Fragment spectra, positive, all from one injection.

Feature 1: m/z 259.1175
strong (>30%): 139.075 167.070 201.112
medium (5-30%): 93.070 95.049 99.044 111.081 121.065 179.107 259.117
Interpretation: Tentative composition C12H19O6+. (p = 0.77). Retention time: 1.6 min.
Annotated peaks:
- 93.070 C7H9+
- 95.049 C6H7O+
- 99.044 C5H7O2+
- 111.081 C7H11O+
- 121.065 C8H9O+
- 139.075 C8H11O2+
- 167.070 C9H11O3+ (C3H8O3 lost)
- 179.107 C11H15O2+ (CH4O4 lost)
- 201.112 C10H17O4+ (C2H2O2 lost)
- 259.117 C12H19O6+ precursor

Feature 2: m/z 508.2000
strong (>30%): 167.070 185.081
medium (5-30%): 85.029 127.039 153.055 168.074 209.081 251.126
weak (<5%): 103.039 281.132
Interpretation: C21H34NO13+; most likely C21H30O13 as [M+NH4]+. No structure assigned. (p = 0.90). Retention time: 1.6 min.
Annotated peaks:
- 85.029 C4H5O2+
- 103.039 C4H7O3+
- 127.039 C6H7O3+
- 153.055 C8H9O3+
- 167.070 C9H11O3+
- 185.081 C9H13O4+
- 209.081 C11H13O4+

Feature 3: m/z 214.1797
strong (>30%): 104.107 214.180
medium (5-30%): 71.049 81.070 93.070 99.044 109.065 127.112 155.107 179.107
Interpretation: The ion is C12H24NO2+. (p = 1.00). Retention time: 1.7 min.
Annotated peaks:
- 71.049 C4H7O+
- 81.070 C6H9+
- 93.070 C7H9+
- 99.044 C5H7O2+
- 104.107 C5H14NO+
- 109.065 C7H9O+
- 127.112 C8H15O+ (C4H9NO lost)
- 155.107 C9H15O2+ (C3H9N lost)
- 214.180 C12H24NO2+ precursor

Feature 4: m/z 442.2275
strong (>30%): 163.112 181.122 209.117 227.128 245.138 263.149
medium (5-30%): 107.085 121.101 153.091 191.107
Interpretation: C18H36NO11+; most likely C18H32O11 as [M+NH4]+. No structure assigned. (p = 0.98). Retention time: 1.9 min.
Annotated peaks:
- 107.085 C8H11+
- 153.091 C9H13O2+
- 163.112 C11H15O+
- 181.122 C11H17O2+
- 191.107 C12H15O2+
- 209.117 C12H17O3+
- 227.128 C12H19O4+
- 245.138 C12H21O5+
- 263.149 C12H23O6+

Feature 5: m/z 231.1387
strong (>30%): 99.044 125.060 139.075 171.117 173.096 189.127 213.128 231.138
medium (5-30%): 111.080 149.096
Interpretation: The ion is C15H19O2+. (p = 1.00). Retention time: 2.1 min.
Annotated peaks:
- 99.044 C5H7O2+
- 111.080 C7H11O+
- 125.060 C7H9O2+
- 139.075 C8H11O2+ (C7H8 lost)
- 171.117 C13H15+ (C2H4O2 lost)
- 173.096 C12H13O+ (C3H6O lost)
- 189.127 C13H17O+ (C2H2O lost)
- 213.128 C15H17O+ (H2O lost)
- 231.138 C15H19O2+ precursor

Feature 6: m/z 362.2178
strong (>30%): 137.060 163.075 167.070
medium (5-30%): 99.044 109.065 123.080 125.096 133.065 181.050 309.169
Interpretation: C17H32NO7+; most likely C17H28O7 as [M+NH4]+. No structure assigned. (p = 0.96). Retention time: 2.1 min.
Annotated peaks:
- 99.044 C5H7O2+
- 109.065 C7H9O+
- 133.065 C9H9O+
- 137.060 C8H9O2+
- 163.075 C10H11O2+
- 167.070 C9H11O3+
- 181.050 C9H9O4+
- 309.169 C17H25O5+ (2 H2O + NH3 lost)
Structure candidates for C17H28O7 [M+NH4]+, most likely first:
- Monic acid A, CC(=CC(=O)O)CC1OCC(CC2OC2C(C)C(C)O)C(O)C1O 0.26
- CC(=CC(=O)O)CC1(CC2OC2C(C)C(C)O)OCCC(O)C1O 0.04
- none of these 0.70

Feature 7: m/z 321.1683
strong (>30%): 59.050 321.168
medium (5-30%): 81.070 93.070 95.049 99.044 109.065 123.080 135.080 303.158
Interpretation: Tentative composition C18H25O5+. May be an in-source fragment. (p = 0.74). Retention time: 2.2 min.
Annotated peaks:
- 59.050 C3H7O+
- 81.070 C6H9+
- 93.070 C7H9+
- 95.049 C6H7O+
- 99.044 C5H7O2+
- 109.065 C7H9O+
- 303.158 C18H23O4+ (H2O lost)
- 321.168 C18H25O5+ precursor

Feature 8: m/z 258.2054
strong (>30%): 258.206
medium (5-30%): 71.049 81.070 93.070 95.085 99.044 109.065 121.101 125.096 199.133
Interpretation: The ion is C14H28NO3+. (p = 0.96). Retention time: 2.2 min.
Annotated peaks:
- 71.049 C4H7O+
- 81.070 C6H9+
- 93.070 C7H9+
- 95.085 C7H11+
- 99.044 C5H7O2+
- 109.065 C7H9O+
- 199.133 C11H19O3+ (C3H9N lost)
- 258.206 C14H28NO3+ precursor

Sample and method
Sample origin: Homo sapiens
Acquired on: Q Exactive
Study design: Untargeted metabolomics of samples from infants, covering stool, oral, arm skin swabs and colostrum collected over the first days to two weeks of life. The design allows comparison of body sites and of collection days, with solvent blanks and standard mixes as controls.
Run details: time: day 1; extract: ethanol-water (9:1); material: oral cavity swab; method: C18 reverse phase, positive ESI, Q Exactive
Tags: SEED, untargeted metabolomics, fecal
